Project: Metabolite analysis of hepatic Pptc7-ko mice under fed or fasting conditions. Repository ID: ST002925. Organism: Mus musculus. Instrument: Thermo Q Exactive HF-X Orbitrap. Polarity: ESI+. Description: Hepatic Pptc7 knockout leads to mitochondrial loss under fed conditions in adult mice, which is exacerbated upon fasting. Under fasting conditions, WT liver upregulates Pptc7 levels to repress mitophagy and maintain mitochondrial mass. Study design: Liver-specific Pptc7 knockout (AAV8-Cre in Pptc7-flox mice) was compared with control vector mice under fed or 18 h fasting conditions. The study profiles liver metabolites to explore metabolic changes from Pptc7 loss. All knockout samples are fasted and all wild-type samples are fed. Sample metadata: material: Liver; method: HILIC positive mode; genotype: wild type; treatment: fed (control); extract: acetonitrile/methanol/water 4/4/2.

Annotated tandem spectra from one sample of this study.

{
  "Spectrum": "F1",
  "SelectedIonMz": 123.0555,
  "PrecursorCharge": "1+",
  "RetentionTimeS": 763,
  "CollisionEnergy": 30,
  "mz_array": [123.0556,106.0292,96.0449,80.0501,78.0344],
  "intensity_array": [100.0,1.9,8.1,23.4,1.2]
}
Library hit: Nicotinamide; C6H6N2O; [M+H]+; NC(=O)c1cccnc1. Stereochemistry is not determined. (Organoheterocyclic compounds / Pyridines and derivatives).
Peak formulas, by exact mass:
- m/z 123.0556 C6H7N2O+ (precursor)
- m/z 106.0292 C6H4NO+ (loss of NH3)
- m/z 96.0449 C5H6NO+ (loss of HCN)
- m/z 80.0501 C5H6N+ (loss of HNCO)
- m/z 78.0344 C5H4N+ (loss of CH3NO)

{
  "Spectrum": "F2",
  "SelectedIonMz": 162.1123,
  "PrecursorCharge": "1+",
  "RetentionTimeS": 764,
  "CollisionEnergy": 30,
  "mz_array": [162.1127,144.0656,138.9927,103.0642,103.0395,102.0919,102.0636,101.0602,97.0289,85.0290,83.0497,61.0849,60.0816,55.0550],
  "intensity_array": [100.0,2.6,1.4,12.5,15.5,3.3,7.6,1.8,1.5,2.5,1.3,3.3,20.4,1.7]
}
The ion is C7H16NO3+.
Peak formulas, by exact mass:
- m/z 162.1127 C7H16NO3+ (precursor)
- m/z 103.0395 C4H7O3+ (loss of C3H9N)
- m/z 102.0919 C5H12NO+ (loss of C2H4O2)
- m/z 101.0602 C5H9O2+ (loss of C2H7NO)
- m/z 85.0290 C4H5O2+ (loss of C3H11NO)
- m/z 83.0497 C5H7O+ (loss of C2H9NO2)
- m/z 60.0816 C3H10N+
- m/z 55.0550 C4H7+

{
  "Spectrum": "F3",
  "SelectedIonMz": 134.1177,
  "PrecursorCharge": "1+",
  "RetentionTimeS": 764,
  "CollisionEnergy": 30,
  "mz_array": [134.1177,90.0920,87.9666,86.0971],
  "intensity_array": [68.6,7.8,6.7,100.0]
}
The ion is C6H16NO2+.
Peak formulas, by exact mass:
- m/z 134.1177 C6H16NO2+ (precursor)
- m/z 90.0920 C4H12NO+ (loss of C2H4O)
- m/z 86.0971 C5H12N+ (loss of CH4O2)

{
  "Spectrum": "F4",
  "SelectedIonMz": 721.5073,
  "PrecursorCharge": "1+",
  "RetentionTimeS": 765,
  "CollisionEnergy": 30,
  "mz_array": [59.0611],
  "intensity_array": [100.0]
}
No annotation.

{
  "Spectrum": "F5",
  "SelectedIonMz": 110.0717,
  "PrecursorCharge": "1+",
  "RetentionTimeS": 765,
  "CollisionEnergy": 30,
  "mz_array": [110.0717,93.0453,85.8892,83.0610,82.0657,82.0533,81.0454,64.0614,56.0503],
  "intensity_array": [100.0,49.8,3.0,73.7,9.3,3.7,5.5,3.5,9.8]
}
The ion is C5H8N3+. Possibly formed in the source.
Peak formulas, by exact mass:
- m/z 110.0717 C5H8N3+ (precursor)
- m/z 93.0453 C5H5N2+ (loss of NH3)
- m/z 83.0610 C4H7N2+ (loss of HCN)
- m/z 81.0454 C4H5N2+ (loss of CH3N)
- m/z 56.0503 C3H6N+ (loss of C2H2N2)

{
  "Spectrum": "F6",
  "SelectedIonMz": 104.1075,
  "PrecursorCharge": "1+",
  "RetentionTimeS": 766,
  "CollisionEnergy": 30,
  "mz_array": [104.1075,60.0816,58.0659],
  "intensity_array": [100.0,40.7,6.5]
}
Best structure, with high confidence: Choline, C[N+](C)(C)CCO (C5H14NO, [M]+). Likely class: Organonitrogen compounds.
Ranked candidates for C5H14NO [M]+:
- Choline, C[N+](C)(C)CCO, p=0.93
- something else, p=0.07
Peak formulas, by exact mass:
- m/z 104.1075 C5H14NO+ (precursor)
- m/z 60.0816 C3H10N+ protonated trimethylamine
- m/z 58.0659 C3H8N+ dimethyliminium

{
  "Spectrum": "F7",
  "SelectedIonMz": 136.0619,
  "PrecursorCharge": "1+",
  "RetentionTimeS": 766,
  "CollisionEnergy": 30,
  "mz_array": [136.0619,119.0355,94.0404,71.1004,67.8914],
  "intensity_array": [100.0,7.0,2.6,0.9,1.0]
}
The ion is C5H6N5+.
Peak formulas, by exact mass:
- m/z 136.0619 C5H6N5+ (precursor)
- m/z 119.0355 C5H3N4+ (loss of NH3)
- m/z 94.0404 C4H4N3+ (loss of CH2N2)

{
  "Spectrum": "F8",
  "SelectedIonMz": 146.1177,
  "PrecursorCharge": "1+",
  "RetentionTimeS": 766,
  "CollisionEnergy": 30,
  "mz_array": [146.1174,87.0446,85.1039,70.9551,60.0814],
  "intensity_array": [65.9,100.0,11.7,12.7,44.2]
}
The ion is C7H16NO2+.
Peak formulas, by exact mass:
- m/z 146.1174 C7H16NO2+ (precursor)
- m/z 87.0446 C4H7O2+ (loss of C3H9N)
- m/z 60.0814 C3H10N+ (loss of C4H6O2)

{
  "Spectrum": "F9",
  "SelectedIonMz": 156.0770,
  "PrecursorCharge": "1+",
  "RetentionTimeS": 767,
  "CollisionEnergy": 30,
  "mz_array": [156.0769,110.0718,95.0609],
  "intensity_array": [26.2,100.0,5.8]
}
Best structure, with high confidence: histidine, NC(Cc1c[nH]cn1)C(=O)O (C6H9N3O2, [M+H]+). Likely class: Carboxylic acids and derivatives.
Ranked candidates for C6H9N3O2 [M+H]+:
- histidine, NC(Cc1c[nH]cn1)C(=O)O, p=0.91
- something else, p=0.09
Peak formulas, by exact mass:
- m/z 156.0769 C6H10N3O2+ (precursor)
- m/z 110.0718 C5H8N3+ histidine immonium
- m/z 95.0609 C5H7N2+ (loss of CH3NO2)

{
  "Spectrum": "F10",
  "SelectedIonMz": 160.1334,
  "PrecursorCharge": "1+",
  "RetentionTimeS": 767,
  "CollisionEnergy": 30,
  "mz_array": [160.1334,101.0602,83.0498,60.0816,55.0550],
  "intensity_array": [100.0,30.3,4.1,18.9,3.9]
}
The ion is C8H18NO2+.
Peak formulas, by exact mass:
- m/z 160.1334 C8H18NO2+ (precursor)
- m/z 101.0602 C5H9O2+ (loss of C3H9N)
- m/z 83.0498 C5H7O+ (loss of C3H11NO)
- m/z 60.0816 C3H10N+
- m/z 55.0550 C4H7+

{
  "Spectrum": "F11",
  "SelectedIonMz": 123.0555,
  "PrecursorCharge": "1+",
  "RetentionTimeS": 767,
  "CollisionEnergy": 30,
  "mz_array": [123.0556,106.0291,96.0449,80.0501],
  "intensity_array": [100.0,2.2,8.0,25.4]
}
Nicotinamide, C6H6N2O, [M+H]+, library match (level 2). SMILES O=C(N)c1cccnc1 Stereochemistry is not determined. (Organoheterocyclic compounds > Pyridines and derivatives).
Peak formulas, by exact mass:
- m/z 123.0556 C6H7N2O+ (precursor)
- m/z 106.0291 C6H4NO+ (loss of NH3)
- m/z 96.0449 C5H6NO+ (loss of HCN)
- m/z 80.0501 C5H6N+ (loss of HNCO)

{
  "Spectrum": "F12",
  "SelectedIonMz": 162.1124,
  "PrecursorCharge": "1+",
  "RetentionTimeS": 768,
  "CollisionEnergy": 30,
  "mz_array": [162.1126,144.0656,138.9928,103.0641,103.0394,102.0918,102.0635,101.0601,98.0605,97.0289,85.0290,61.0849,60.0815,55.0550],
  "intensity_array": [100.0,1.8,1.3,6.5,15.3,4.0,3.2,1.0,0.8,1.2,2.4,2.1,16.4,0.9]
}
The ion is C7H16NO3+.
Peak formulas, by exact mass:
- m/z 162.1126 C7H16NO3+ (precursor)
- m/z 103.0394 C4H7O3+ (loss of C3H9N)
- m/z 102.0918 C5H12NO+ (loss of C2H4O2)
- m/z 101.0601 C5H9O2+ (loss of C2H7NO)
- m/z 98.0605 C5H8NO+ (loss of C2H8O2)
- m/z 85.0290 C4H5O2+ (loss of C3H11NO)
- m/z 60.0815 C3H10N+
- m/z 55.0550 C4H7+

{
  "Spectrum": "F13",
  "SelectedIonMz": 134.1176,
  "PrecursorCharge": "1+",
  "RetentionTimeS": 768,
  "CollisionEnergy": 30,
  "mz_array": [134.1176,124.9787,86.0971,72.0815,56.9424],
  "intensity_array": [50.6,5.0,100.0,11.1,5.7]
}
The ion is C6H16NO2+.
Peak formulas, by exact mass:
- m/z 134.1176 C6H16NO2+ (precursor)
- m/z 86.0971 C5H12N+ (loss of CH4O2)
- m/z 72.0815 C4H10N+ (loss of C2H6O2)

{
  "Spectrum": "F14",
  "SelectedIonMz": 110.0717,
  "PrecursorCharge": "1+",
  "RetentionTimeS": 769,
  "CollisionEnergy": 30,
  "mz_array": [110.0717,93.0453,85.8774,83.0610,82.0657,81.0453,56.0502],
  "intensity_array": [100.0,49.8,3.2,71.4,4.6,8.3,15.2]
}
The ion is C5H8N3+. Possibly formed in the source.
Peak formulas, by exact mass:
- m/z 110.0717 C5H8N3+ (precursor)
- m/z 93.0453 C5H5N2+ (loss of NH3)
- m/z 83.0610 C4H7N2+ (loss of HCN)
- m/z 81.0453 C4H5N2+ (loss of CH3N)
- m/z 56.0502 C3H6N+ (loss of C2H2N2)

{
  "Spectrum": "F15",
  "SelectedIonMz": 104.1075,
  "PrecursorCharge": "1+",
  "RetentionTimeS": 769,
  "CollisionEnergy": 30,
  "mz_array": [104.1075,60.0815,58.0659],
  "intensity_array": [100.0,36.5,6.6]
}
Best structure, with high confidence: Choline, C[N+](C)(C)CCO (C5H14NO, [M]+). Likely class: Organonitrogen compounds.
Ranked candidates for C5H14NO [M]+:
- Choline, C[N+](C)(C)CCO, p=0.93
- something else, p=0.07
Peak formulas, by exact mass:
- m/z 104.1075 C5H14NO+ (precursor)
- m/z 60.0815 C3H10N+ protonated trimethylamine
- m/z 58.0659 C3H8N+ dimethyliminium

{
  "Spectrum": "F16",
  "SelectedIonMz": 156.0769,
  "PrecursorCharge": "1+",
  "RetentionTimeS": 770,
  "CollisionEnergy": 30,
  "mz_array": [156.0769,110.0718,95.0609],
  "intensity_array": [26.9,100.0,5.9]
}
Best structure, with high confidence: histidine, NC(Cc1c[nH]cn1)C(=O)O (C6H9N3O2, [M+H]+). Likely class: Carboxylic acids and derivatives.
Ranked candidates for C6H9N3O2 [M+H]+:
- histidine, NC(Cc1c[nH]cn1)C(=O)O, p=0.91
- something else, p=0.09
Peak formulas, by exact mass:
- m/z 156.0769 C6H10N3O2+ (precursor)
- m/z 110.0718 C5H8N3+ histidine immonium
- m/z 95.0609 C5H7N2+ (loss of CH3NO2)

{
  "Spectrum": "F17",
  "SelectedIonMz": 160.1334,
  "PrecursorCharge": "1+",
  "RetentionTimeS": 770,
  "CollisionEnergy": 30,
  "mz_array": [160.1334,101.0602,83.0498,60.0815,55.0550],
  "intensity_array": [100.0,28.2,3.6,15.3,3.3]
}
The ion is C8H18NO2+.
Peak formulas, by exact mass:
- m/z 160.1334 C8H18NO2+ (precursor)
- m/z 101.0602 C5H9O2+ (loss of C3H9N)
- m/z 83.0498 C5H7O+ (loss of C3H11NO)
- m/z 60.0815 C3H10N+
- m/z 55.0550 C4H7+

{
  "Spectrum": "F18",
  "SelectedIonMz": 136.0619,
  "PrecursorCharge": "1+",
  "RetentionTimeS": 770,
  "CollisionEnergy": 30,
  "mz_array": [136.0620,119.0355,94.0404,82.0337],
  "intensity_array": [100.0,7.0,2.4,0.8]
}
The ion is C5H6N5+.
Peak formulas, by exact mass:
- m/z 136.0620 C5H6N5+ (precursor)
- m/z 119.0355 C5H3N4+ (loss of NH3)
- m/z 94.0404 C4H4N3+ (loss of CH2N2)

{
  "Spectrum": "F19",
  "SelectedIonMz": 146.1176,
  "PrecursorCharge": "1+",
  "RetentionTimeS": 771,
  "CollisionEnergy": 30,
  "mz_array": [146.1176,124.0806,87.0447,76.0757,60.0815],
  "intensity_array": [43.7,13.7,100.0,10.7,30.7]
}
The ion is C7H16NO2+.
Peak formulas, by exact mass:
- m/z 146.1176 C7H16NO2+ (precursor)
- m/z 87.0447 C4H7O2+ (loss of C3H9N)
- m/z 76.0757 C3H10NO+ (loss of C4H6O)
- m/z 60.0815 C3H10N+ (loss of C4H6O2)

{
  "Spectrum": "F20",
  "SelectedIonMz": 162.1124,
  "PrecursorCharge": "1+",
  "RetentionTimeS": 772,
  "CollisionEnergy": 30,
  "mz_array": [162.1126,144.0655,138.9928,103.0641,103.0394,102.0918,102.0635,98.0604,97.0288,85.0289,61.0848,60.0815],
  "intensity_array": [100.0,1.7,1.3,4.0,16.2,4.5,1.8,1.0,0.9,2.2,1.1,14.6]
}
The ion is C7H16NO3+.
Peak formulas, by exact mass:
- m/z 162.1126 C7H16NO3+ (precursor)
- m/z 103.0394 C4H7O3+ (loss of C3H9N)
- m/z 102.0918 C5H12NO+ (loss of C2H4O2)
- m/z 98.0604 C5H8NO+ (loss of C2H8O2)
- m/z 85.0289 C4H5O2+ (loss of C3H11NO)
- m/z 60.0815 C3H10N+

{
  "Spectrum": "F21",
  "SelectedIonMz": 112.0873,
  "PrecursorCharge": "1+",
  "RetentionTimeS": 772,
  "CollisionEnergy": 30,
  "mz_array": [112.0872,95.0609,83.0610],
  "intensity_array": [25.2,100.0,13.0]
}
Best structure, with high confidence: Histamine, NCCc1c[nH]cn1 (C5H9N3, [M+H]+). Likely class: Organonitrogen compounds.
Ranked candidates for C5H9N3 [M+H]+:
- Histamine, NCCc1c[nH]cn1, p=0.96
- something else, p=0.04
Peak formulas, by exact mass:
- m/z 112.0872 C5H10N3+ (precursor)
- m/z 95.0609 C5H7N2+ (loss of NH3)
- m/z 83.0610 C4H7N2+ (loss of CH3N)

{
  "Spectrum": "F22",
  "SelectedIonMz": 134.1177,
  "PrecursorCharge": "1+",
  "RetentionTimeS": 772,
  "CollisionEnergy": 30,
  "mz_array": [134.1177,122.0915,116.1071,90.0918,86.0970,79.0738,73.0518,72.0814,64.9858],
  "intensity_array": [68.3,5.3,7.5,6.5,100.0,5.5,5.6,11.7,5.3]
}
C6H16NO2+; most likely C6H15NO2 as [M+H]+. No structure assigned. Likely class: Organonitrogen compounds.
Peak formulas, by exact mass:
- m/z 134.1177 C6H16NO2+ (precursor)
- m/z 116.1071 C6H14NO+ (loss of H2O)
- m/z 90.0918 C4H12NO+ (loss of C2H4O)
- m/z 86.0970 C5H12N+ (loss of CH4O2)
- m/z 72.0814 C4H10N+ (loss of C2H6O2)

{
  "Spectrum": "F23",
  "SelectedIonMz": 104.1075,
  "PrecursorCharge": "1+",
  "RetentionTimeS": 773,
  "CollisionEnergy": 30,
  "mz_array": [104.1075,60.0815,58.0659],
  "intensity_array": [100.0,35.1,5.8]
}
Best structure, with high confidence: Choline, C[N+](C)(C)CCO (C5H14NO, [M]+). Likely class: Organonitrogen compounds.
Ranked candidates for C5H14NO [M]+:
- Choline, C[N+](C)(C)CCO, p=0.93
- something else, p=0.07
Peak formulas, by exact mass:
- m/z 104.1075 C5H14NO+ (precursor)
- m/z 60.0815 C3H10N+ protonated trimethylamine
- m/z 58.0659 C3H8N+ dimethyliminium

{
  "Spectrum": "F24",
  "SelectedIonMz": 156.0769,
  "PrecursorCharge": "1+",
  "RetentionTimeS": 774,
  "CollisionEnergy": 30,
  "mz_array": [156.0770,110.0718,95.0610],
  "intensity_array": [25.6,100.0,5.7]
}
Best structure, with high confidence: histidine, NC(Cc1c[nH]cn1)C(=O)O (C6H9N3O2, [M+H]+). Likely class: Carboxylic acids and derivatives.
Ranked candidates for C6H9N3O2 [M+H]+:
- histidine, NC(Cc1c[nH]cn1)C(=O)O, p=0.91
- something else, p=0.09
Peak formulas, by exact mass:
- m/z 156.0770 C6H10N3O2+ (precursor)
- m/z 110.0718 C5H8N3+ histidine immonium
- m/z 95.0610 C5H7N2+ (loss of CH3NO2)

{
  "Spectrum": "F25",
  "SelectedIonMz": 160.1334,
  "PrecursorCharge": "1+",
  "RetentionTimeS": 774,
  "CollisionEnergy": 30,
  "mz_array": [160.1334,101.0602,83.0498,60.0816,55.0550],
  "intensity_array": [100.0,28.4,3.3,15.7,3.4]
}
The ion is C8H18NO2+.
Peak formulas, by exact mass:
- m/z 160.1334 C8H18NO2+ (precursor)
- m/z 101.0602 C5H9O2+ (loss of C3H9N)
- m/z 83.0498 C5H7O+ (loss of C3H11NO)
- m/z 60.0816 C3H10N+
- m/z 55.0550 C4H7+

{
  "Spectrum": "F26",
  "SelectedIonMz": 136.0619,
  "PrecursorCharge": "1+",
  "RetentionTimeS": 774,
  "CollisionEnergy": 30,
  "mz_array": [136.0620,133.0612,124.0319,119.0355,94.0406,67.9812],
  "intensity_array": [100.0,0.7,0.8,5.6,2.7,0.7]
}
The ion is C5H6N5+. Likely class: Imidazopyrimidines.
Peak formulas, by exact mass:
- m/z 136.0620 C5H6N5+ (precursor)
- m/z 119.0355 C5H3N4+ (loss of NH3)
- m/z 94.0406 C4H4N3+ (loss of CH2N2)

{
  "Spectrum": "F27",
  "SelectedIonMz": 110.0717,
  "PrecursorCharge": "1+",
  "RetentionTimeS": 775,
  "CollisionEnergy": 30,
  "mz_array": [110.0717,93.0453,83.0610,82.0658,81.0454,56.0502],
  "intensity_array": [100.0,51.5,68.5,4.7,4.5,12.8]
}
The ion is C5H8N3+. Possibly formed in the source.
Peak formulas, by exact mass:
- m/z 110.0717 C5H8N3+ (precursor)
- m/z 93.0453 C5H5N2+ (loss of NH3)
- m/z 83.0610 C4H7N2+ (loss of HCN)
- m/z 81.0454 C4H5N2+ (loss of CH3N)
- m/z 56.0502 C3H6N+ (loss of C2H2N2)

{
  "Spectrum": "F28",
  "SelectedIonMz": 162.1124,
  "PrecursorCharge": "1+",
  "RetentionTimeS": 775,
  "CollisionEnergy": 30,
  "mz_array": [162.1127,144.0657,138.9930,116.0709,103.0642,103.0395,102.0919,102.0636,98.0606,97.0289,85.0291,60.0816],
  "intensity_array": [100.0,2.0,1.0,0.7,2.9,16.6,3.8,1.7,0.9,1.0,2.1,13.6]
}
The ion is C7H16NO3+.
Peak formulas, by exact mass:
- m/z 162.1127 C7H16NO3+ (precursor)
- m/z 116.0709 C5H10NO2+ (loss of C2H6O)
- m/z 103.0395 C4H7O3+ (loss of C3H9N)
- m/z 102.0919 C5H12NO+ (loss of C2H4O2)
- m/z 98.0606 C5H8NO+ (loss of C2H8O2)
- m/z 85.0291 C4H5O2+ (loss of C3H11NO)
- m/z 60.0816 C3H10N+

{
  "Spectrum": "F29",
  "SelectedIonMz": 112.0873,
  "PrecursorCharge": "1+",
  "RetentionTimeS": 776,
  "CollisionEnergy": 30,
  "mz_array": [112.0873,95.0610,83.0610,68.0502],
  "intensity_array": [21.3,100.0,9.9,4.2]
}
Best structure, with high confidence: Histamine, NCCc1c[nH]cn1 (C5H9N3, [M+H]+). Likely class: Organonitrogen compounds.
Ranked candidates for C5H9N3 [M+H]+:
- Histamine, NCCc1c[nH]cn1, p=0.97
- something else, p=0.03
Peak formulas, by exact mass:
- m/z 112.0873 C5H10N3+ (precursor)
- m/z 95.0610 C5H7N2+ (loss of NH3)
- m/z 83.0610 C4H7N2+ (loss of CH3N)
- m/z 68.0502 C4H6N+ (loss of CH4N2)

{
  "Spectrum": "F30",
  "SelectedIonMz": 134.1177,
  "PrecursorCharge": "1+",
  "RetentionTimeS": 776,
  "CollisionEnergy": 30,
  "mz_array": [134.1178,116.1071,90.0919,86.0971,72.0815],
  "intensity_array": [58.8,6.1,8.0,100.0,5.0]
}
The ion is C6H16NO2+. Likely class: Organonitrogen compounds.
Peak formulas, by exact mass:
- m/z 134.1178 C6H16NO2+ (precursor)
- m/z 116.1071 C6H14NO+ (loss of H2O)
- m/z 90.0919 C4H12NO+ (loss of C2H4O)
- m/z 86.0971 C5H12N+ (loss of CH4O2)
- m/z 72.0815 C4H10N+ (loss of C2H6O2)
